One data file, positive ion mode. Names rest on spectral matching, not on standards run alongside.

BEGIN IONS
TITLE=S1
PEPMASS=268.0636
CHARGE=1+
160.0758 2
171.1042 22
172.0756 20 C11H10NO+ loss of CH4O3S
172.1078 2
173.0790 2
174.0916 5 C11H12NO+ loss of CH2O3S
186.0916 2
187.0992 100 C12H13NO+•
188.1024 8
203.0941 9
220.9902 3
237.0771 18
238.0684 10
239.0011 2
251.0608 2
252.0625 1
268.0631 7 C12H14NO4S+ (precursor)
END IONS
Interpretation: Likely formula C12H13NO4S ([M+H]+, ion C12H14NO4S+). Likely class: Naphthalenes. Confidence 0.94. Observed at 25.2 min.

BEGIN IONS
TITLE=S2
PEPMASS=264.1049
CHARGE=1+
143.0607 9
144.0807 18 C10H10N+ loss of C4H8O2S
145.0757 32
146.0795 8
156.0683 12
171.0916 28
171.1048 23
172.0760 7 C11H10NO+ loss of C3H8OS
172.0950 10
203.0941 8
205.0556 20 C11H11NOS+•
219.0712 24 C12H13NOS+•
220.0789 100 C12H14NOS+ loss of C2H4O
221.0825 7
236.0741 7 C12H14NO2S+ loss of C2H4
237.0453 70
249.0817 18 C13H15NO2S+•
264.1050 90 C14H18NO2S+ (precursor)
END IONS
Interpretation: Likely formula C14H17NO2S ([M+H]+, ion C14H18NO2S+). Likely class: Naphthalenes. Confidence 0.94. Observed at 25.1 min.

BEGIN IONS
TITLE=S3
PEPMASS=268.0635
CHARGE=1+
160.0755 2
171.1042 19
172.0757 17 C11H10NO+ loss of CH4O3S
172.1075 2
174.0914 4
186.0914 3
187.0991 100 C12H13NO+•
188.1022 7
203.0939 11 C12H13NO2+•
220.9899 3
237.0769 19
238.0686 12
239.0012 2
252.0635 3
268.0617 5 C12H14NO4S+ (precursor)
END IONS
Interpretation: Likely formula C12H13NO4S ([M+H]+, ion C12H14NO4S+). Likely class: Naphthalenes. Confidence 0.94. Observed at 25.1 min.

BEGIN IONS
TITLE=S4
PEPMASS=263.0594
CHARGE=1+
117.0702 3
130.0653 5 C9H8N+ loss of C2H3N3O2S
143.0606 24 C9H7N2+ loss of C2H4N2O2S
143.0726 4
144.0808 47 C10H10N+ loss of CHN3O2S
145.0759 100 C9H9N2+ loss of C2H2N2O2S
146.0797 6
154.0652 5
155.0603 18 C10H7N2+ loss of CH4N2O2S
156.0682 41 C10H8N2+•
169.0755 3
171.0915 66
171.1044 11
172.0958 5
205.0554 12 C9H9N4S+ loss of C2H2O2
219.0709 11 C10H11N4S+ loss of CO2
220.0788 36
249.0814 7
END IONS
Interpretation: Best formula C11H10N4O2S as [M+H]+; not identified further. Observed at 25.2 min.

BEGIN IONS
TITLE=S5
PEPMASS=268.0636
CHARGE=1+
132.0811 1
160.0762 2
171.1042 20
172.0756 19 C11H10NO+ loss of CH4O3S
172.1077 2
174.0916 4 C11H12NO+ loss of CH2O3S
175.0975 1
186.0922 2
187.0991 100 C12H13NO+•
188.1025 8
203.0940 10 C12H13NO2+•
220.9896 2
222.0527 1
237.0771 17
238.0685 10
252.0645 1
268.0636 7 C12H14NO4S+ (precursor)
END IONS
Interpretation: Likely formula C12H13NO4S ([M+H]+, ion C12H14NO4S+). Likely class: Naphthalenes. Confidence 0.94. Observed at 25.2 min.

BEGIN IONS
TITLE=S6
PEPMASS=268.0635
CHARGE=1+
160.0754 2
171.1042 19
172.0756 20 C11H10NO+ loss of CH4O3S
172.1071 3
173.0790 2
174.0912 4 C11H12NO+ loss of CH2O3S
175.0973 2
186.0915 2
187.0991 100 C12H13NO+•
188.1026 7
203.0938 10
220.9898 1
237.0769 17
238.0686 9
252.0641 1
268.0636 7 C12H14NO4S+ (precursor)
END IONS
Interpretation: Likely formula C12H13NO4S ([M+H]+, ion C12H14NO4S+). Likely class: Naphthalenes. Confidence 0.94. Observed at 25.2 min.

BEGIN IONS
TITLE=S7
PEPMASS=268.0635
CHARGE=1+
132.0806 1
160.0754 3
171.1041 20
172.0756 20 C11H10NO+ loss of CH4O3S
172.1070 2
173.0791 2
174.0910 5 C11H12NO+ loss of CH2O3S
175.0979 1
186.0917 2
187.0991 100 C12H13NO+•
188.1024 7
203.0939 10 C12H13NO2+•
220.9902 2
237.0770 15
238.0684 8
239.0008 1
252.0645 1
268.0643 6 C12H14NO4S+ (precursor)
END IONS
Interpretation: Likely formula C12H13NO4S ([M+H]+, ion C12H14NO4S+). Likely class: Naphthalenes. Confidence 0.94. Observed at 25.3 min.

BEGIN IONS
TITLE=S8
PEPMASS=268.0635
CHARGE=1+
160.0755 2
171.1042 22
172.0756 20 C11H10NO+ loss of CH4O3S
172.1070 3
173.0791 2
174.0914 5 C11H12NO+ loss of CH2O3S
186.0912 2
187.0991 100 C12H13NO+•
188.1025 7
203.0941 10 C12H13NO2+•
220.9905 2
237.0771 16
238.0688 11
239.0412 1
252.0640 2
268.0635 6 C12H14NO4S+ (precursor)
END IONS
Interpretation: Likely formula C12H13NO4S ([M+H]+, ion C12H14NO4S+). Likely class: Naphthalenes. Confidence 0.94. Observed at 25.1 min.

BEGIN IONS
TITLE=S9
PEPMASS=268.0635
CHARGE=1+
132.0809 1
160.0756 2
171.1041 20
172.0756 20 C11H10NO+ loss of CH4O3S
172.1072 2
173.0794 2
174.0914 5 C11H12NO+ loss of CH2O3S
175.0982 1
186.0917 2
187.0991 100 C12H13NO+•
188.1025 8
203.0940 12 C12H13NO2+•
220.9906 2
236.0738 1
237.0771 15
238.0685 9
239.0009 1
268.0633 5 C12H14NO4S+ (precursor)
END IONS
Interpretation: Likely formula C12H13NO4S ([M+H]+, ion C12H14NO4S+). Likely class: Naphthalenes. Confidence 0.94. Observed at 25.3 min.

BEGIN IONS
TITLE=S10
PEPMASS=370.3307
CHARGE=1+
69.0706 2
70.0658 11 C4H8N+
73.0474 1
81.0706 1
83.0860 2
88.0762 100 C4H10NO+
89.0796 2
106.0866 24 C4H12NO2+
171.1046 2
285.0094 1
309.2786 36 C20H37O2+ loss of C2H7NO
310.2818 3
370.3324 5 C22H44NO3+ (precursor)
END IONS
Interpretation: Tentative: FA 18:1 amide of diethanolamine (C22H43NO3, [M+H]+). Compound class: N-acyl amide. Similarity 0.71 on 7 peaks. Observed at 25.1 min.

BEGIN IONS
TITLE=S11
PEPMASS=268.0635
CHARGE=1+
132.0805 1
160.0757 2
171.1041 22
172.0756 19 C11H10NO+ loss of CH4O3S
172.1073 2
173.0796 1
174.0911 5 C11H12NO+ loss of CH2O3S
175.0986 2
186.0915 2
187.0991 100 C12H13NO+•
188.1026 7
203.0940 12 C12H13NO2+•
204.0970 1
220.9897 2
237.0770 17
238.0691 10
239.0011 1
268.0630 7 C12H14NO4S+ (precursor)
END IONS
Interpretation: Likely formula C12H13NO4S ([M+H]+, ion C12H14NO4S+). Likely class: Naphthalenes. Confidence 0.94. Observed at 25.3 min.

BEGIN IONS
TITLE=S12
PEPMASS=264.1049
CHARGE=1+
143.0604 8
144.0808 19 C10H10N+ loss of C4H8O2S
145.0756 33
146.0796 10
156.0683 14
171.0916 32
171.1046 22
172.0759 7 C11H10NO+ loss of C3H8OS
172.0949 12
203.0939 7
205.0555 22 C11H11NOS+•
219.0712 25 C12H13NOS+•
220.0789 100 C12H14NOS+ loss of C2H4O
221.0821 7
236.0743 8 C12H14NO2S+ loss of C2H4
237.0453 78
249.0815 19 C13H15NO2S+•
264.1048 90 C14H18NO2S+ (precursor)
END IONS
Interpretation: Likely formula C14H17NO2S ([M+H]+, ion C14H18NO2S+). Likely class: Naphthalenes. Confidence 0.93. Observed at 25.1 min.

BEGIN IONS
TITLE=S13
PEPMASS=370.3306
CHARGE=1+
69.0704 2
70.0658 10 C4H8N+
73.0474 3
88.0762 100 C4H10NO+
89.0795 1
106.0866 26 C4H12NO2+
171.1041 2
268.2627 5
285.0095 2
309.2785 38 C20H37O2+ loss of C2H7NO
310.2824 4
370.3304 6 C22H44NO3+ (precursor)
END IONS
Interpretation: C22H43NO3, [M+H]+: FA 18:1 amide of diethanolamine or an isomer (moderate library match). Belongs to N-acyl amide. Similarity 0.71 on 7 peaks. Observed at 25.2 min.

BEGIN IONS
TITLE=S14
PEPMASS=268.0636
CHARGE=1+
132.0807 1
160.0760 3
171.1041 23
172.0755 19 C11H10NO+ loss of CH4O3S
172.1068 2
173.0791 2
174.0914 6 C11H12NO+ loss of CH2O3S
186.0914 2
187.0991 100 C12H13NO+•
188.1024 8
203.0939 12 C12H13NO2+•
220.9901 2
222.0533 1
236.0740 2
237.0771 19
238.0686 11
252.0628 1
268.0638 7 C12H14NO4S+ (precursor)
END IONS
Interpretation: Likely formula C12H13NO4S ([M+H]+, ion C12H14NO4S+). Likely class: Naphthalenes. Confidence 0.94. Observed at 25.2 min.

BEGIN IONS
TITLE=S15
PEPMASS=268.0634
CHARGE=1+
132.0808 1
160.0752 2
171.1041 20
172.0755 20 C11H10NO+ loss of CH4O3S
172.1073 2
173.0789 1
174.0914 5 C11H12NO+ loss of CH2O3S
175.0983 2
186.0914 2
187.0991 100 C12H13NO+•
188.1026 7
203.0938 11
204.0971 1
220.9905 2
237.0770 16
238.0687 10
239.0011 1
268.0644 6 C12H14NO4S+ (precursor)
END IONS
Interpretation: Likely formula C12H13NO4S ([M+H]+, ion C12H14NO4S+). Likely class: Naphthalenes. Confidence 0.94. Observed at 25.3 min.

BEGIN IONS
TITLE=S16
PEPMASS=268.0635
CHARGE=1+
160.0759 3
171.1042 23
172.0755 21 C11H10NO+ loss of CH4O3S
172.1073 3
173.0797 1
174.0914 5 C11H12NO+ loss of CH2O3S
175.0978 1
186.0917 2
187.0991 100 C12H13NO+•
188.1024 7
203.0938 11
220.9903 2
236.0735 1
237.0770 20
238.0688 11
239.0011 1
252.0644 2
268.0625 5 C12H14NO4S+ (precursor)
END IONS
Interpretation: Likely formula C12H13NO4S ([M+H]+, ion C12H14NO4S+). Likely class: Naphthalenes. Confidence 0.94. Observed at 25.1 min.

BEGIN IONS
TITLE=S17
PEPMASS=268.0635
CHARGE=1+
160.0757 3
171.1041 20
172.0755 20 C11H10NO+ loss of CH4O3S
172.1071 2
173.0791 1
174.0910 5
175.0982 2
186.0910 2
187.0990 100 C12H13NO+•
188.1025 8
203.0940 12 C12H13NO2+•
220.9901 1
237.0770 19
238.0685 10
239.0007 1
268.0645 6 C12H14NO4S+ (precursor)
END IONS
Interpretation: Likely formula C12H13NO4S ([M+H]+, ion C12H14NO4S+). Likely class: Naphthalenes. Confidence 0.94. Observed at 25.3 min.

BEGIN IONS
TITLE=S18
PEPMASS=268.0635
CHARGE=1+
160.0754 2
171.1042 21
172.0756 19 C11H10NO+ loss of CH4O3S
172.1067 2
174.0912 5 C11H12NO+ loss of CH2O3S
175.0992 2
186.0911 2
187.0992 100 C12H13NO+•
188.1024 6
203.0938 10
204.0970 1
220.9900 2
237.0772 17
238.0687 10
239.0009 1
268.0643 7 C12H14NO4S+ (precursor)
END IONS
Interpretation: Likely formula C12H13NO4S ([M+H]+, ion C12H14NO4S+). Likely class: Naphthalenes. Confidence 0.94. Observed at 25.3 min.

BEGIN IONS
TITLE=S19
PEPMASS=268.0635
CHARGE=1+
132.0805 1
160.0758 2
171.1041 21
172.0755 19 C11H10NO+ loss of CH4O3S
172.1068 3
173.0791 1
174.0913 5 C11H12NO+ loss of CH2O3S
186.0916 2
187.0991 100 C12H13NO+•
188.1024 7
203.0940 11 C12H13NO2+•
220.9917 2
237.0769 17
238.0687 10
239.0011 1
252.0644 1
268.0643 7 C12H14NO4S+ (precursor)
END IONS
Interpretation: Likely formula C12H13NO4S ([M+H]+, ion C12H14NO4S+). Likely class: Naphthalenes. Confidence 0.94. Observed at 25.3 min.

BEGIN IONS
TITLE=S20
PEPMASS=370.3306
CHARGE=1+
69.0704 3
70.0658 12 C4H8N+
73.0475 2
83.0861 2
88.0762 100 C4H10NO+
89.0795 2
106.0866 26 C4H12NO2+
171.1046 3
203.0939 2
268.2635 3
285.0083 2
309.2786 35 C20H37O2+ loss of C2H7NO
310.2824 3
370.3317 7 C22H44NO3+ (precursor)
END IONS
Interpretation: Tentative: FA 18:1 amide of diethanolamine (C22H43NO3, [M+H]+). The chain is known only by its carbons and double bonds. Compound class: N-acyl amide. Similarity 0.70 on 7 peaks. Observed at 25.2 min.

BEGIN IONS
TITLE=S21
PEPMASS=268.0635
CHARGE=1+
160.0755 3
171.1041 21
172.0755 21 C11H10NO+ loss of CH4O3S
172.1075 2
173.0793 1
174.0914 5 C11H12NO+ loss of CH2O3S
175.0983 1
186.0914 2
187.0991 100 C12H13NO+•
188.1027 7
203.0941 12 C12H13NO2+•
204.0971 1
220.9895 2
237.0770 18
238.0687 9
239.0009 1
252.0636 2
268.0631 7 C12H14NO4S+ (precursor)
END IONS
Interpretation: Likely formula C12H13NO4S ([M+H]+, ion C12H14NO4S+). Likely class: Naphthalenes. Confidence 0.94. Observed at 25.3 min.

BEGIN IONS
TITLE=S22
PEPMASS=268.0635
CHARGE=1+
160.0757 2
171.1042 24
172.0756 20 C11H10NO+ loss of CH4O3S
172.1077 3
173.0793 2
174.0911 5 C11H12NO+ loss of CH2O3S
186.0912 3
187.0991 100 C12H13NO+•
188.1027 8
203.0941 11 C12H13NO2+•
220.9901 3
237.0772 19
238.0689 11
239.0008 2
239.0405 1
240.0482 1
252.0638 2
268.0631 6 C12H14NO4S+ (precursor)
END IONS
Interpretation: Likely formula C12H13NO4S ([M+H]+, ion C12H14NO4S+). Likely class: Naphthalenes. Confidence 0.94. Observed at 25.2 min.

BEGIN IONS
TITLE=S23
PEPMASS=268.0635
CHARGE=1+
132.0806 1
160.0756 3
171.1042 20
172.0755 20 C11H10NO+ loss of CH4O3S
172.1070 2
173.0788 2
174.0913 5 C11H12NO+ loss of CH2O3S
175.0984 2
186.0915 2
187.0991 100 C12H13NO+•
188.0704 1
188.1024 7
203.0939 12 C12H13NO2+•
220.9911 2
237.0770 18
238.0687 10
268.0638 6 C12H14NO4S+ (precursor)
END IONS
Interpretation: Likely formula C12H13NO4S ([M+H]+, ion C12H14NO4S+). Likely class: Naphthalenes. Confidence 0.94. Observed at 25.3 min.

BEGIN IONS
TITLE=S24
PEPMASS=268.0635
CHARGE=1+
160.0756 2
171.1042 20
172.0756 20 C11H10NO+ loss of CH4O3S
172.1069 2
173.0792 2
174.0914 5 C11H12NO+ loss of CH2O3S
175.0995 1
186.0916 2
187.0992 100 C12H13NO+•
188.1026 7
203.0940 11 C12H13NO2+•
220.9909 1
237.0771 15
238.0688 10
252.0641 1
268.0634 6 C12H14NO4S+ (precursor)
END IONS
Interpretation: Likely formula C12H13NO4S ([M+H]+, ion C12H14NO4S+). Likely class: Naphthalenes. Confidence 0.94. Observed at 25.2 min.

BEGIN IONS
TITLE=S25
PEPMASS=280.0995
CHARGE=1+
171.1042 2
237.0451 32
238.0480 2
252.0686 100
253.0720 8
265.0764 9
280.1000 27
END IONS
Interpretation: Unassigned. Observed at 25.3 min.

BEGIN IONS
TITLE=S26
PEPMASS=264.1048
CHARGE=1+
143.0606 7
144.0809 17 C10H10N+ loss of C4H8O2S
145.0756 32
146.0797 7
156.0683 14
171.0916 28
171.1048 24
172.0759 7 C11H10NO+ loss of C3H8OS
172.0950 10
203.0942 8
205.0555 23 C11H11NOS+•
219.0712 26 C12H13NOS+•
220.0789 100 C12H14NOS+ loss of C2H4O
221.0824 7
236.0740 8 C12H14NO2S+ loss of C2H4
237.0453 87
249.0817 18 C13H15NO2S+•
264.1049 91 C14H18NO2S+ (precursor)
END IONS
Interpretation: Likely formula C14H17NO2S ([M+H]+, ion C14H18NO2S+). Likely class: Naphthalenes. Confidence 0.93. Observed at 25.1 min.

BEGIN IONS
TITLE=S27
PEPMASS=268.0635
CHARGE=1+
160.0755 3
171.1041 19
172.0755 19 C11H10NO+ loss of CH4O3S
172.1075 2
173.0791 1
174.0913 5 C11H12NO+ loss of CH2O3S
186.0912 2
187.0991 100 C12H13NO+•
188.1026 7
203.0940 11 C12H13NO2+•
220.9907 1
237.0771 17
238.0685 11
239.0010 1
240.0477 1
252.0635 2
268.0634 6 C12H14NO4S+ (precursor)
END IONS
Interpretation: Likely formula C12H13NO4S ([M+H]+, ion C12H14NO4S+). Likely class: Naphthalenes. Confidence 0.94. Observed at 25.2 min.

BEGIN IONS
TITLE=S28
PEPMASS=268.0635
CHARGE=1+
132.0808 1
160.0750 3
171.1042 22
172.0756 21 C11H10NO+ loss of CH4O3S
172.1072 3
174.0912 6 C11H12NO+ loss of CH2O3S
175.0979 2
186.0915 2
187.0991 100 C12H13NO+•
188.1026 7
203.0939 13 C12H13NO2+•
220.9900 2
237.0771 19
238.0687 10
239.0007 2
240.0493 1
252.0644 2
268.0641 6 C12H14NO4S+ (precursor)
END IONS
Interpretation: Likely formula C12H13NO4S ([M+H]+, ion C12H14NO4S+). Likely class: Naphthalenes. Confidence 0.94. Observed at 25.2 min.

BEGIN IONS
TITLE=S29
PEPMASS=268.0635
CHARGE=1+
132.0806 1
160.0755 2
171.1042 20
172.0756 20 C11H10NO+ loss of CH4O3S
172.1071 2
174.0912 5 C11H12NO+ loss of CH2O3S
175.0983 2
186.0919 2
187.0991 100 C12H13NO+•
188.1025 7
203.0940 11 C12H13NO2+•
220.9896 1
236.0735 1
237.0771 18
238.0686 11
252.0633 1
268.0639 6 C12H14NO4S+ (precursor)
END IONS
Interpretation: Likely formula C12H13NO4S ([M+H]+, ion C12H14NO4S+). Likely class: Naphthalenes. Confidence 0.94. Observed at 25.1 min.

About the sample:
Source given for the study: environmental samples
Study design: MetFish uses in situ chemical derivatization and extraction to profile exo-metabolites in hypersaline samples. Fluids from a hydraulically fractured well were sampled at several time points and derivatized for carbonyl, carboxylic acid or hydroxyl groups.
Method: carbonyl derivatization
Study: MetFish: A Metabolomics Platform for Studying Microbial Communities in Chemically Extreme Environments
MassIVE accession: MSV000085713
